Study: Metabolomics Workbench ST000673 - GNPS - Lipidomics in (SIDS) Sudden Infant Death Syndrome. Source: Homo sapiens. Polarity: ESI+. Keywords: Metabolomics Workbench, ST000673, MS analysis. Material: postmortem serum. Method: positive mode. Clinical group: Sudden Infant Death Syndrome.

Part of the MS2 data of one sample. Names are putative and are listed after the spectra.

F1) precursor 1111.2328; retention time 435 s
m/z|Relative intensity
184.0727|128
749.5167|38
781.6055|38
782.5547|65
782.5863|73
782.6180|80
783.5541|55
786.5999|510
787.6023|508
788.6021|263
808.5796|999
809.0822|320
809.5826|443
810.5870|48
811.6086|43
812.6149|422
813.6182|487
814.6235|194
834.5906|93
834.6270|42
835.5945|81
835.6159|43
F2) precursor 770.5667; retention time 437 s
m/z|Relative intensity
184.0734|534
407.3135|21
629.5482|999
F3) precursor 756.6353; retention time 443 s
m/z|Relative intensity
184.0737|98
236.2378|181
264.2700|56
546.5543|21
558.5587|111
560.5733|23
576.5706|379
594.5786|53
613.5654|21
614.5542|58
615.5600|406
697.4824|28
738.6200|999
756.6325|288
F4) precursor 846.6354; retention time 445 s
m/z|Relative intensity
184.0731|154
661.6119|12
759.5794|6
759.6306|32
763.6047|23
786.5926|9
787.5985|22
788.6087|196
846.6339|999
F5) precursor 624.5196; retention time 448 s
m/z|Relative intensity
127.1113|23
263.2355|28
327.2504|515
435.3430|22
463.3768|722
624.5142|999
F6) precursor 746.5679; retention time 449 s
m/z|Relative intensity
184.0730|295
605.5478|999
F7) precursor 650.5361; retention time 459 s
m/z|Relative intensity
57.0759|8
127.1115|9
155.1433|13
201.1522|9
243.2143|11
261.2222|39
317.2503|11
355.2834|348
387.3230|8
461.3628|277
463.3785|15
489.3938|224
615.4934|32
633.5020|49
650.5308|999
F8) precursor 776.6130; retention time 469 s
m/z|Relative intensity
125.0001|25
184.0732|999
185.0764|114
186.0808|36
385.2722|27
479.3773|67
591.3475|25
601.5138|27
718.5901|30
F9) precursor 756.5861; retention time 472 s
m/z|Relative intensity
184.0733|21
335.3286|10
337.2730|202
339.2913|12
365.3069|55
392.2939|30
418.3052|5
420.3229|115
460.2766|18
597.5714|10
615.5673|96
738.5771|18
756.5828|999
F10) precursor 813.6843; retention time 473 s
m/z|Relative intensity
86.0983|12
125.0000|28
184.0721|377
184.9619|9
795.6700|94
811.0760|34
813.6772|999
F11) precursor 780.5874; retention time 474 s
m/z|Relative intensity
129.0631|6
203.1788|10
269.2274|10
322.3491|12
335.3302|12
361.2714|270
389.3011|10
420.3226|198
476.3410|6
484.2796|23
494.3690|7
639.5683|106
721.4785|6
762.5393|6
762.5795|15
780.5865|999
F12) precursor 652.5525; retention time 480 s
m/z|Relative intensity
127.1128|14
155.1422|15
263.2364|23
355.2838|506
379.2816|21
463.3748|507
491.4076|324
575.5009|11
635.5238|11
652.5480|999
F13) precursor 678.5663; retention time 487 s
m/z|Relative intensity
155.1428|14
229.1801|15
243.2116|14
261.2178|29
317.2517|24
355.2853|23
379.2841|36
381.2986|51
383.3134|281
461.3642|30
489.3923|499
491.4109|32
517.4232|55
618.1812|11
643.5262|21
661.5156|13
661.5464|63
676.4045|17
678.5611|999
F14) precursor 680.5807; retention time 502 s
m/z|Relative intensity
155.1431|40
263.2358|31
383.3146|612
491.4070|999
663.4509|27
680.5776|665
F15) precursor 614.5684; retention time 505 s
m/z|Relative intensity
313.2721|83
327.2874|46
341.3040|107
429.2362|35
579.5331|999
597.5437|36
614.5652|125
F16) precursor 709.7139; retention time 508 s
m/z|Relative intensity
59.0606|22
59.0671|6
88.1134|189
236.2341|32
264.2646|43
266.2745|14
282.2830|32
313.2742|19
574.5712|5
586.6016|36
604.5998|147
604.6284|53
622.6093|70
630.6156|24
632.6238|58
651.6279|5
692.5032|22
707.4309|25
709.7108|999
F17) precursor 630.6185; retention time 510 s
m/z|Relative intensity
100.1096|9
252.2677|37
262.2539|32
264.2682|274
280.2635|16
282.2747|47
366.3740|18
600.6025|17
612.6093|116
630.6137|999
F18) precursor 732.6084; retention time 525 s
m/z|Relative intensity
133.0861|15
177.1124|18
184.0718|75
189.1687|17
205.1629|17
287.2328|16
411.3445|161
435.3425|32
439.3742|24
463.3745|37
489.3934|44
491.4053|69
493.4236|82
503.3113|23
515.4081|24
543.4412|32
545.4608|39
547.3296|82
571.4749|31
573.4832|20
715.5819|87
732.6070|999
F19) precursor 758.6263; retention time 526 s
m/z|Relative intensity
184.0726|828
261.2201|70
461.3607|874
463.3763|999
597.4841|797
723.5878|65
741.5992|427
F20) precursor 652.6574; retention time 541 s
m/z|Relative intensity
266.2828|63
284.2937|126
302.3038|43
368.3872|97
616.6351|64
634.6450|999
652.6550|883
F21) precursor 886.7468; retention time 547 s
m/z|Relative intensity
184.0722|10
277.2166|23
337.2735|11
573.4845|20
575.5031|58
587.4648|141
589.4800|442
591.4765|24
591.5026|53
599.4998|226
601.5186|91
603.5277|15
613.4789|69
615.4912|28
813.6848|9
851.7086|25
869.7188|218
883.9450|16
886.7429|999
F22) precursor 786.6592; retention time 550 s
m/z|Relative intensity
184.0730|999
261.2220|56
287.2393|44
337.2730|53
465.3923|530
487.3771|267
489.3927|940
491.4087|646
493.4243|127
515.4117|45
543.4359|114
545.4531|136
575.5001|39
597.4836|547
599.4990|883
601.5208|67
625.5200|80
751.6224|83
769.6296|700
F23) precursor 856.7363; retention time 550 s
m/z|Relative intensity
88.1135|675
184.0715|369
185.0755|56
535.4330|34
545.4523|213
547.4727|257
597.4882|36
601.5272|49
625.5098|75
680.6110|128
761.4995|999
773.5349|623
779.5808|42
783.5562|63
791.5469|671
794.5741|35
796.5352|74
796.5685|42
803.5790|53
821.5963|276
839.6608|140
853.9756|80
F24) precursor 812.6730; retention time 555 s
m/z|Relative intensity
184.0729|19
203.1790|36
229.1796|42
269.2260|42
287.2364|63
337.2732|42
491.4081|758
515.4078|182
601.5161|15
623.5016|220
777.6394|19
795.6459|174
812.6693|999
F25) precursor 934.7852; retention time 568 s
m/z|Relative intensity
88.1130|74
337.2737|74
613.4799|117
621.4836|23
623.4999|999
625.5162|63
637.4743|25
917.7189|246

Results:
F1 (1111.2328): No confident match or formula.
F2 (770.5667): The ion is C43H81NO8P+.
Peaks: 184.0734 C5H15NO4P+; 629.5482 C41H73O4+ loss of C2H8NO4P
F3 (756.6353): C44H86NO8+; most likely C44H85NO8 as [M+H]+. No structure assigned. Likely class: Sphingolipids.
Peaks: 236.2378 C16H30N+; 264.2700 C18H34N+; 558.5587 C38H72NO+ loss of C6H14O7; 576.5706 C38H74NO2+ loss of C6H12O6; 594.5786 C38H76NO3+ loss of C6H10O5; 738.6200 C44H84NO7+ loss of H2O; 756.6325 precursor
F4 (846.6354): Level 3: PC O-42:7 | C50H88NO7P | [M+H]+.
Peaks: 184.0731 C5H15NO4P+; 661.6119 C43H81O4+ loss of C7H8NO3P; 763.6047 C49H82NO3P+•; 787.5985 C48H84O6P+ loss of C2H5NO; 788.6087 C48H85O6P+•; 846.6339 precursor
F5 (624.5196): triacylglycerol; TG 34:2; C37H66O6; [M+NH4]+. Only the total of carbons and double bonds is known.
Peaks: 463.3768 C29H51O4+ loss of C8H19NO2; 624.5142 precursor
F6 (746.5679): The ion is C41H81NO8P+. Likely class: Glycerophospholipids.
Peaks: 184.0730 C5H15NO4P+; 605.5478 C39H73O4+ loss of C2H8NO4P
F7 (650.5361): triacylglycerol; TG 36:3; C39H68O6; [M+NH4]+.
Peaks: 261.2222 C18H29O+; 355.2834 C21H39O4+; 461.3628 C29H49O4+ loss of C10H23NO2; 463.3785 C29H51O4+ loss of C10H21NO2; 489.3938 C31H53O4+ loss of C8H19NO2; 650.5308 precursor
F8 (776.6130): Lipid: PC 35:0 (C43H86NO8P, [M+H]+).
Peaks: 184.0732 C5H15NO4P+
F9 (756.5861): Formula only (level 4): ion C43H83NO7P+; adduct uncertain.
Peaks: 184.0733 C5H15NO4P+; 337.2730 C21H37O3+; 420.3229 C22H47NO4P+; 615.5673 C41H75O3+ loss of C2H8NO4P; 738.5771 C43H81NO6P+ loss of H2O; 756.5828 precursor
F10 (813.6843): sphingomyelin; SM 42:2;O2; C47H93N2O6P; [M+H]+.
Peaks: 125.0000 C2H6O4P+; 184.0721 C5H15NO4P+; 795.6700 C47H92N2O5P+ loss of H2O; 813.6772 precursor
F11 (780.5874): C45H83NO7P+; most likely C45H82NO7P as [M+H]+. No structure assigned. Likely class: Glycerophospholipids.
Peaks: 335.3302 C23H43O+; 361.2714 C23H37O3+; 420.3226 C22H47NO4P+; 484.2796 C25H43NO6P+; 639.5683 C43H75O3+ loss of C2H8NO4P; 762.5795 C45H81NO6P+ loss of H2O; 780.5865 precursor
F12 (652.5525): triacylglycerol; TG 36:2; C39H70O6; [M+NH4]+.
Peaks: 263.2364 C18H31O+; 355.2838 C21H39O4+; 491.4076 C31H55O4+ loss of C8H19NO2; 652.5480 precursor
F13 (678.5663): [M+NH4]+ of TG 38:3, C41H72O6 (rule-based lipid annotation).
Peaks: 355.2853 C21H39O4+; 379.2841 C23H39O4+; 381.2986 C23H41O4+; 383.3134 C23H43O4+; 461.3642 C29H49O4+; 489.3923 C31H53O4+ loss of C10H23NO2; 491.4109 C31H55O4+ loss of C10H21NO2; 517.4232 C33H57O4+ loss of C8H19NO2; 643.5262 C41H71O5+ loss of H2O + NH3; 678.5611 precursor
F14 (680.5807): Level 3: TG 38:2 | C41H74O6 | [M+NH4]+.
Peaks: 155.1431 C10H19O+; 383.3146 C23H43O4+; 491.4070 C31H55O4+ loss of C10H23NO2; 680.5776 precursor
F15 (614.5684): Tentative composition C37H76NO5+.
Peaks: 313.2721 C19H37O3+; 327.2874 C20H39O3+; 341.3040 C21H41O3+; 579.5331 C37H71O4+ loss of H2O + NH3; 614.5652 precursor
F16 (709.7139): Not annotated.
F17 (630.6185): Level 3: Cer 18:1;O2/24:1 | C42H81NO3 | [M+H-H2O]+.
Peaks: 252.2677 C17H34N+; 262.2539 C18H32N+; 264.2682 C18H34N+; 280.2635 C18H34NO+; 366.3740 C24H48NO+; 612.6093 C42H78NO+ loss of H2O; 630.6137 precursor
F18 (732.6084): Lipid: TG 42:4 (C45H78O6, [M+NH4]+).
Peaks: 411.3445 C25H47O4+; 489.3934 C31H53O4+; 493.4236 C31H57O4+; 515.4081 C33H55O4+; 543.4412 C35H59O4+ loss of C10H23NO2; 571.4749 C37H63O4+ loss of C8H19NO2; 732.6070 precursor
F19 (758.6263): [M+NH4]+ of TG 44:5, C47H80O6 (rule-based lipid annotation).
Peaks: 261.2201 C18H29O+; 461.3607 C29H49O4+; 463.3763 C29H51O4+; 597.4841 C39H65O4+ loss of C8H19NO2; 723.5878 C47H79O5+ loss of H2O + NH3; 741.5992 C47H81O6+ loss of NH3
F20 (652.6574): [M+H]+ of Cer 42:0;O2, C42H85NO3; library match, given at the level the spectrum supports.
Peaks: 266.2828 C18H36N+; 284.2937 C18H38NO+; 302.3038 C18H40NO2+; 368.3872 C24H50NO+; 652.6550 precursor
F21 (886.7468): Tentative composition C55H100NO7+.
Peaks: 277.2166 C18H29O2+; 573.4845 C37H65O4+; 575.5031 C37H67O4+; 587.4648 C37H63O5+; 589.4800 C37H65O5+; 599.4998 C39H67O4+; 601.5186 C39H69O4+; 613.4789 C39H65O5+; 851.7086 C55H95O6+ loss of H2O + NH3; 869.7188 C55H97O7+ loss of NH3; 886.7429 precursor
F22 (786.6592): [M+NH4]+ of TG 46:5, C49H84O6 (rule-based lipid annotation).
Peaks: 261.2220 C18H29O+; 337.2730 C21H37O3+; 465.3923 C29H53O4+; 487.3771 C31H51O4+; 489.3927 C31H53O4+; 491.4087 C31H55O4+; 493.4243 C31H57O4+; 515.4117 C33H55O4+; 545.4531 C35H61O4+; 601.5208 C39H69O4+ loss of C10H19NO2; 625.5200 C41H69O4+ loss of C8H19NO2; 751.6224 C49H83O5+ loss of H2O + NH3; 769.6296 C49H85O6+ loss of NH3
F23 (856.7363): The ion is best explained as C54H98NO6+.
Peaks: 547.4727 C35H63O4+; 680.6110 C46H80O3+•
F24 (812.6730): Lipid: TG 48:6 (C51H86O6, [M+NH4]+). Only the total of carbons and double bonds is known.
Peaks: 203.1790 C15H23+; 229.1796 C13H25O3+; 269.2260 C20H29+; 287.2364 C20H31O+; 337.2732 C21H37O3+; 491.4081 C31H55O4+; 515.4078 C33H55O4+; 623.5016 C41H67O4+ loss of C10H23NO2; 795.6459 C51H87O6+ loss of NH3; 812.6693 precursor
F25 (934.7852): Level 3: TG 57:8 | C60H100O6 | [M+NH4]+.
Peaks: 88.1130 C5H14N+; 337.2737 C21H37O3+; 613.4799 C39H65O5+; 623.4999 C41H67O4+; 625.5162 C41H69O4+
